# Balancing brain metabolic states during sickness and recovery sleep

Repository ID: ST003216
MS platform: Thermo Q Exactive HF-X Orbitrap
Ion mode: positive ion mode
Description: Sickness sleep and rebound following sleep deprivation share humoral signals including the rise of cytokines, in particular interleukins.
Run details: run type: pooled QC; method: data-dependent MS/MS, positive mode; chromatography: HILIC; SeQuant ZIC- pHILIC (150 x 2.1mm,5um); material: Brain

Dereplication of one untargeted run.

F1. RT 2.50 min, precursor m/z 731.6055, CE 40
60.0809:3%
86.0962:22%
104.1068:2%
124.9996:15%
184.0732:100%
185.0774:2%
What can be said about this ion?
Lipid: SM 36:1;O2 (C41H83N2O6P, [M+H]+). Only the total of carbons and double bonds is known.
Fragment ions: 86.0962: C5H12N+ | 124.9996: C2H6O4P+ | 184.0732: C5H15NO4P+

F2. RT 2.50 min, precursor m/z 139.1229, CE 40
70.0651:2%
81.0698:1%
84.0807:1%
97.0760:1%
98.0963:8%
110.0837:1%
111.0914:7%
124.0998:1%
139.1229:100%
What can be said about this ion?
Composition C8H15N2+; not identified further.
Fragment ions: 70.0651: C4H8N+ (loss of C4H7N) | 81.0698: C6H9+ (loss of C2H6N2) | 84.0807: C5H10N+ (loss of C3H5N) | 97.0760: C5H9N2+ (loss of C3H6) | 98.0963: C6H12N+ (loss of C2H3N) | 111.0914: C6H11N2+ (loss of C2H4) | 139.1229: C8H15N2+ precursor

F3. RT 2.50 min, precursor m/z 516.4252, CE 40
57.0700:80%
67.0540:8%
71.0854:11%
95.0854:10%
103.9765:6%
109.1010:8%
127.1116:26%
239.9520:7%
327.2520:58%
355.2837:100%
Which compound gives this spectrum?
Composition C29H58NO6+; not identified further. Likely class: Glycerolipids.
Fragment ions: 57.0700: C4H9+ | 67.0540: C5H7+ | 71.0854: C5H11+ | 95.0854: C7H11+ | 109.1010: C8H13+ | 127.1116: C8H15O+ | 327.2520: C19H35O4+ | 355.2837: C21H39O4+

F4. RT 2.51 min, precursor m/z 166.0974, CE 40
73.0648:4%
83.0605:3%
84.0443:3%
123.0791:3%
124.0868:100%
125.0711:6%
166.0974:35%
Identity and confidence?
Composition C8H12N3O+; not identified further. Likely class: Organonitrogen compounds.
Fragment ions: 124.0868: C6H10N3+ (loss of C2H2O) | 125.0711: C6H9N2O+ (loss of C2H3N) | 166.0974: C8H12N3O+ precursor

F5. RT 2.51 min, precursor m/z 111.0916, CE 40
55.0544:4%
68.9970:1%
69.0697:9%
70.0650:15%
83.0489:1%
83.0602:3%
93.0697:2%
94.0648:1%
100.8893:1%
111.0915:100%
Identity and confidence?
Composition C6H11N2+; not identified further.
Fragment ions: 55.0544: C4H7+ (loss of C2H4N2) | 69.0697: C5H9+ (loss of CH2N2) | 70.0650: C4H8N+ (loss of C2H3N) | 83.0602: C4H7N2+ (loss of C2H4) | 94.0648: C6H8N+ (loss of NH3) | 111.0915: C6H11N2+ precursor

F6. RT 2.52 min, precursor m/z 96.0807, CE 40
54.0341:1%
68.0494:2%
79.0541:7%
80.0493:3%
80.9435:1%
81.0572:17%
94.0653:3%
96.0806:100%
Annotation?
Composition C6H10N+; not identified further.
Fragment ions: 54.0341: C3H4N+ (loss of C3H6) | 68.0494: C4H6N+ (loss of C2H4) | 79.0541: C6H7+ (loss of NH3) | 80.0493: C5H6N+ (loss of CH4) | 96.0806: C6H10N+ precursor

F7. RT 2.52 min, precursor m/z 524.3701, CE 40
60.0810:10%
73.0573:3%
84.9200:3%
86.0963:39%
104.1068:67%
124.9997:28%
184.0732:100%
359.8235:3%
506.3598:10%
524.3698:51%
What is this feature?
[M+H]+ of LPC 18:0, C26H54NO7P (rule-based lipid annotation).
Fragment ions: 60.0810: C3H10N+ | 86.0963: C5H12N+ | 104.1068: C5H14NO+ | 124.9997: C2H6O4P+ | 184.0732: C5H15NO4P+ | 506.3598: C26H53NO6P+ (loss of H2O) | 524.3698: C26H55NO7P+ precursor

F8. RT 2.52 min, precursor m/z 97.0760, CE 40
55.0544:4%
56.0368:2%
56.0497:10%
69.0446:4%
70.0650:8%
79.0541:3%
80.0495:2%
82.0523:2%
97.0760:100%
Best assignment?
Composition C5H9N2+; not identified further.
Fragment ions: 55.0544: C4H7+ (loss of CH2N2) | 56.0497: C3H6N+ (loss of C2H3N) | 69.0446: C3H5N2+ (loss of C2H4) | 70.0650: C4H8N+ (loss of HCN) | 80.0495: C5H6N+ (loss of NH3) | 97.0760: C5H9N2+ precursor

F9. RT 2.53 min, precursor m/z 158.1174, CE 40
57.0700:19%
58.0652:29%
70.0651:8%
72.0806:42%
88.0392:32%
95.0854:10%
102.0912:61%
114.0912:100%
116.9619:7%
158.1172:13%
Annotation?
Composition C8H16NO2+; not identified further.
Fragment ions: 57.0700: C4H9+ | 58.0652: C3H8N+ | 70.0651: C4H8N+ (loss of C4H8O2) | 72.0806: C4H10N+ (loss of C4H6O2) | 88.0392: C3H6NO2+ (loss of C5H10) | 95.0854: C7H11+ (loss of CH5NO2) | 102.0912: C5H12NO+ (loss of C3H4O) | 114.0912: C6H12NO+ (loss of C2H4O) | 158.1172: C8H16NO2+ precursor

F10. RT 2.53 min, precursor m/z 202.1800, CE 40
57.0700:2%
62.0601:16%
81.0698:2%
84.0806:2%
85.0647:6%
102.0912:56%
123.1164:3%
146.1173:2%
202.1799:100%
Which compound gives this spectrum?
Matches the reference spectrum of 4-Hydroxy-1-(2-hydroxyethyl)-2,2,6,6-tetramethylpiperidine. Formula C11H23NO2, ion [M+H]+, structure CC1(C)CC(O)CC(C)(C)N1CCO. Isomers are not excluded.
Fragment ions: 62.0601: C2H8NO+ | 81.0698: C6H9+ | 84.0806: C5H10N+ tetrahydropyridinium (piperidine type) | 85.0647: C5H9O+ | 102.0912: C5H12NO+ | 123.1164: C9H15+ (loss of C2H9NO2) | 146.1173: C7H16NO2+ (loss of C4H8) | 202.1799: C11H24NO2+ precursor

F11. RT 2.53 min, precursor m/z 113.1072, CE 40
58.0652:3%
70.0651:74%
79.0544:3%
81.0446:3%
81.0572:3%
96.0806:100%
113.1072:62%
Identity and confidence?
Composition C6H13N2+; not identified further.
Fragment ions: 70.0651: C4H8N+ (loss of C2H5N) | 96.0806: C6H10N+ (loss of NH3) | 113.1072: C6H13N2+ precursor

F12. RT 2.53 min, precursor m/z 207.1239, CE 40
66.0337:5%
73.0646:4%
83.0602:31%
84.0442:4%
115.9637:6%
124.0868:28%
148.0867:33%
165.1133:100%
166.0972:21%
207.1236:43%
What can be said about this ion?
Composition C10H15N4O+; not identified further.
Fragment ions: 66.0337: C4H4N+ | 83.0602: C4H7N2+ | 124.0868: C6H10N3+ (loss of C4H5NO) | 148.0867: C8H10N3+ (loss of C2H5NO) | 165.1133: C8H13N4+ (loss of C2H2O) | 166.0972: C8H12N3O+ (loss of C2H3N) | 207.1236: C10H15N4O+ precursor

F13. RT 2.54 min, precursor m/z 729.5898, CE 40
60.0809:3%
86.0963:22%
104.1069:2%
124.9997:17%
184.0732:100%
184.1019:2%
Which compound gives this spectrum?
Lipid: SM 36:2;O2 (C41H81N2O6P, [M+H]+).
Fragment ions: 86.0963: C5H12N+ | 124.9997: C2H6O4P+ | 184.0732: C5H15NO4P+

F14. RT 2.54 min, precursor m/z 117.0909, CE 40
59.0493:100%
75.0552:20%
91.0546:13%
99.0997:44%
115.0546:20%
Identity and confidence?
Composition C6H13O2+; not identified further.
Fragment ions: 59.0493: C3H7O+ (loss of C3H6O)

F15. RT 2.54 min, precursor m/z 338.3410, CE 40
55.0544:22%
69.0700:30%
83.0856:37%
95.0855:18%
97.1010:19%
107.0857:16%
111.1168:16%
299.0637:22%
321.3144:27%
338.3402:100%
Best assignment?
Composition C22H44NO+; not identified further.
Fragment ions: 55.0544: C4H7+ | 69.0700: C5H9+ | 83.0856: C6H11+ | 95.0855: C7H11+ | 97.1010: C7H13+ | 107.0857: C8H11+ | 111.1168: C8H15+ | 321.3144: C22H41O+ (loss of NH3) | 338.3402: C22H44NO+ precursor

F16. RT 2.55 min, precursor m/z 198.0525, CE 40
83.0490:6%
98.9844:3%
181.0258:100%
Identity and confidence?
Composition C5H13NO5P+; not identified further.
Structure candidates for C5H9O5P [M+NH4]+, most likely first: O=P12OCC(CO)(CO1)CO2 (22%) | something else (78%)
Fragment ions: 83.0490: C5H7O+ | 181.0258: C5H10O5P+ (loss of NH3)

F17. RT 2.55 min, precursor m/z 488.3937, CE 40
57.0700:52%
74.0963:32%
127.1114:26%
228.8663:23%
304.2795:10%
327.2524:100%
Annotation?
Composition C27H54NO6+; not identified further.
Fragment ions: 57.0700: C4H9+ | 127.1114: C8H15O+ | 327.2524: C19H35O4+

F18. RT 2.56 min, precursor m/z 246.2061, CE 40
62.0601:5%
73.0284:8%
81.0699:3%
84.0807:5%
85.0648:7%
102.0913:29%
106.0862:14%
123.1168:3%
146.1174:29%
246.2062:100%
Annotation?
Ion C13H28NO3+, likely [M+H]+ of C13H27NO3; structure open.
Structure candidates for C13H27NO3 [M+H]+, most likely first: CC1(C)CC(O)CC(C)(C)N1CCOCCO (in silico) (18%) | CC1(C)CC(OCCO)CC(C)(C)N1CCO (5%) | CC(C)(O)CON1C(C)(C)CC(O)CC1(C)C (3%) | something else (74%)
Fragment ions: 62.0601: C2H8NO+ | 73.0284: C3H5O2+ | 81.0699: C6H9+ | 84.0807: C5H10N+ | 85.0648: C5H9O+ | 102.0913: C5H12NO+ | 106.0862: C4H12NO2+ | 123.1168: C9H15+ | 146.1174: C7H16NO2+ | 246.2062: C13H28NO3+ precursor

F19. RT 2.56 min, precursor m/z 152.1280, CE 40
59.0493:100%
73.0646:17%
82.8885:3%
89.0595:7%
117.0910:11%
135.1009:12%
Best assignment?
Ion C6H18NO3+, likely [M+NH4]+ of C6H14O3; structure open. Likely class: Organooxygen compounds.
Fragment ions: 59.0493: C3H7O+ (loss of C3H11NO2) | 73.0646: C4H9O+ (loss of C2H9NO2) | 89.0595: C4H9O2+ (loss of C2H9NO) | 117.0910: C6H13O2+ (loss of H2O + NH3) | 135.1009: C6H15O3+ (loss of NH3)

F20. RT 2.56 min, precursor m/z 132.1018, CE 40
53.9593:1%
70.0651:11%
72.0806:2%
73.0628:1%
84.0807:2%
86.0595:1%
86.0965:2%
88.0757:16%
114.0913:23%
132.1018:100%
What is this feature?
[M+H]+ of C6H13NO2. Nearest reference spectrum 4-(2-Hydroxyethyl)morpholine, C1CN(CCO)CCO1; the fit is partial, so an isomer is as likely.
Fragment ions: 70.0651: C4H8N+ (loss of C2H6O2) | 84.0807: C5H10N+ (loss of CH4O2) | 86.0965: C5H12N+ (loss of CH2O2) | 88.0757: C4H10NO+ (loss of C2H4O) | 114.0913: C6H12NO+ (loss of H2O) | 132.1018: C6H14NO2+ precursor

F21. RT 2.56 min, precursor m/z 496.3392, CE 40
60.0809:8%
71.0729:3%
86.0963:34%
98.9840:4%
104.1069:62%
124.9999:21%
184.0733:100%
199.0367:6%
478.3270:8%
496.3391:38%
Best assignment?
Level 3: LPC 16:0 | C24H50NO7P | [M+H]+.
Fragment ions: 60.0809: C3H10N+ | 86.0963: C5H12N+ | 98.9840: H4O4P+ | 104.1069: C5H14NO+ | 124.9999: C2H6O4P+ | 184.0733: C5H15NO4P+ | 199.0367: C5H12O6P+ | 478.3270: C24H49NO6P+ (loss of H2O) | 496.3391: C24H51NO7P+ precursor

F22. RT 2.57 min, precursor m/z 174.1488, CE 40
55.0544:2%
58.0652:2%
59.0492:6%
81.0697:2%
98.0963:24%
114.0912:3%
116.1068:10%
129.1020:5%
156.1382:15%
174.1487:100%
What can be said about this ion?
Composition C9H20NO2+; not identified further.
Fragment ions: 55.0544: C4H7+ | 58.0652: C3H8N+ | 59.0492: C3H7O+ | 81.0697: C6H9+ (loss of C3H11NO2) | 98.0963: C6H12N+ (loss of C3H8O2) | 114.0912: C6H12NO+ (loss of C3H8O) | 116.1068: C6H14NO+ (loss of C3H6O) | 156.1382: C9H18NO+ (loss of H2O) | 174.1487: C9H20NO2+ precursor

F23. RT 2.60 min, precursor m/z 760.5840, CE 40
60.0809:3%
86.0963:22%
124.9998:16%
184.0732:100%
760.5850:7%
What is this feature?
Lipid: PC 34:1 (C42H82NO8P, [M+H]+). Only the total of carbons and double bonds is known.
Fragment ions: 86.0963: C5H12N+ | 124.9998: C2H6O4P+ | 184.0732: C5H15NO4P+ | 760.5850: C42H83NO8P+ precursor

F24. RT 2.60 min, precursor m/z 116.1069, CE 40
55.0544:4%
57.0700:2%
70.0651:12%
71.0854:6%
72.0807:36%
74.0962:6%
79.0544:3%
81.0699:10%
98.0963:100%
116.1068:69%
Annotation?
Composition C6H14NO+; not identified further. Possibly formed in the source.
Fragment ions: 70.0651: C4H8N+ (loss of C2H6O) | 71.0854: C5H11+ (loss of CH3NO) | 72.0807: C4H10N+ (loss of C2H4O) | 74.0962: C4H12N+ (loss of C2H2O) | 81.0699: C6H9+ (loss of H2O + NH3) | 98.0963: C6H12N+ (loss of H2O) | 116.1068: C6H14NO+ precursor

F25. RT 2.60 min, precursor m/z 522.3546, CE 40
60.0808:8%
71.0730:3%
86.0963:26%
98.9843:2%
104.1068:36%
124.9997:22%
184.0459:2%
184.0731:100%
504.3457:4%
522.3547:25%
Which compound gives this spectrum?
[M+H]+ of LPC 18:1, C26H52NO7P (rule-based lipid annotation). The chain is known only by its carbons and double bonds.
Fragment ions: 60.0808: C3H10N+ | 86.0963: C5H12N+ | 104.1068: C5H14NO+ | 124.9997: C2H6O4P+ | 184.0731: C5H15NO4P+ | 504.3457: C26H51NO6P+ (loss of H2O) | 522.3547: C26H53NO7P+ precursor

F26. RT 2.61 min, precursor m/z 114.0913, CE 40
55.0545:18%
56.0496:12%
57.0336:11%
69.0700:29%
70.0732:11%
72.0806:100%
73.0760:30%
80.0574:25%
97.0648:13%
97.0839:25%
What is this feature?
Composition C6H12NO+; not identified further. Possibly formed in the source.
Fragment ions: 55.0545: C4H7+ (loss of C2H5NO) | 56.0496: C3H6N+ (loss of C3H6O) | 57.0336: C3H5O+ (loss of C3H7N) | 69.0700: C5H9+ (loss of CH3NO) | 72.0806: C4H10N+ (loss of C2H2O) | 97.0648: C6H9O+ (loss of NH3)

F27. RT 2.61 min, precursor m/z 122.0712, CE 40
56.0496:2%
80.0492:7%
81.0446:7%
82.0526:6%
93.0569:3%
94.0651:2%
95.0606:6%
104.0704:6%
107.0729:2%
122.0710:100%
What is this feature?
Composition C6H8N3+; not identified further.
Fragment ions: 56.0496: C3H6N+ (loss of C3H2N2) | 80.0492: C5H6N+ (loss of CH2N2) | 81.0446: C4H5N2+ (loss of C2H3N) | 95.0606: C5H7N2+ (loss of HCN) | 122.0710: C6H8N3+ precursor

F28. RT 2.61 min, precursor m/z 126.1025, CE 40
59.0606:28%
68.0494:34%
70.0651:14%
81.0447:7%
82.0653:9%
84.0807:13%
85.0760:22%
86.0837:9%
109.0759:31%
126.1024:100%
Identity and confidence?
Composition C6H12N3+; not identified further.
Fragment ions: 59.0606: C2H7N2+ (loss of C4H5N) | 68.0494: C4H6N+ (loss of C2H6N2) | 70.0651: C4H8N+ (loss of C2H4N2) | 81.0447: C4H5N2+ (loss of C2H7N) | 82.0653: C5H8N+ (loss of CH4N2) | 84.0807: C5H10N+ (loss of CH2N2) | 85.0760: C4H9N2+ (loss of C2H3N) | 109.0759: C6H9N2+ (loss of NH3) | 126.1024: C6H12N3+ precursor

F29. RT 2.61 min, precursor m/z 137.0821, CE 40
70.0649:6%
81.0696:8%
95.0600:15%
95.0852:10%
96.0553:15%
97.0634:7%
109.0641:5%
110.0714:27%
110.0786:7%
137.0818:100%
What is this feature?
Composition C6H9N4+; not identified further.
Fragment ions: 70.0649: C4H8N+ (loss of C2HN3) | 95.0600: C5H7N2+ (loss of CH2N2) | 96.0553: C4H6N3+ (loss of C2H3N) | 109.0641: C5H7N3+• | 110.0714: C5H8N3+ (loss of HCN) | 137.0818: C6H9N4+ precursor

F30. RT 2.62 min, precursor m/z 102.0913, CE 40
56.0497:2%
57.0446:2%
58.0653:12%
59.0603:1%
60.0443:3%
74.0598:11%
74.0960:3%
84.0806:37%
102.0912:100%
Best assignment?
Composition C5H12NO+; not identified further.
Fragment ions: 56.0497: C3H6N+ (loss of C2H6O) | 58.0653: C3H8N+ (loss of C2H4O) | 60.0443: C2H6NO+ (loss of C3H6) | 74.0598: C3H8NO+ (loss of C2H4) | 74.0960: C4H12N+ (loss of CO) | 84.0806: C5H10N+ (loss of H2O) | 102.0912: C5H12NO+ precursor
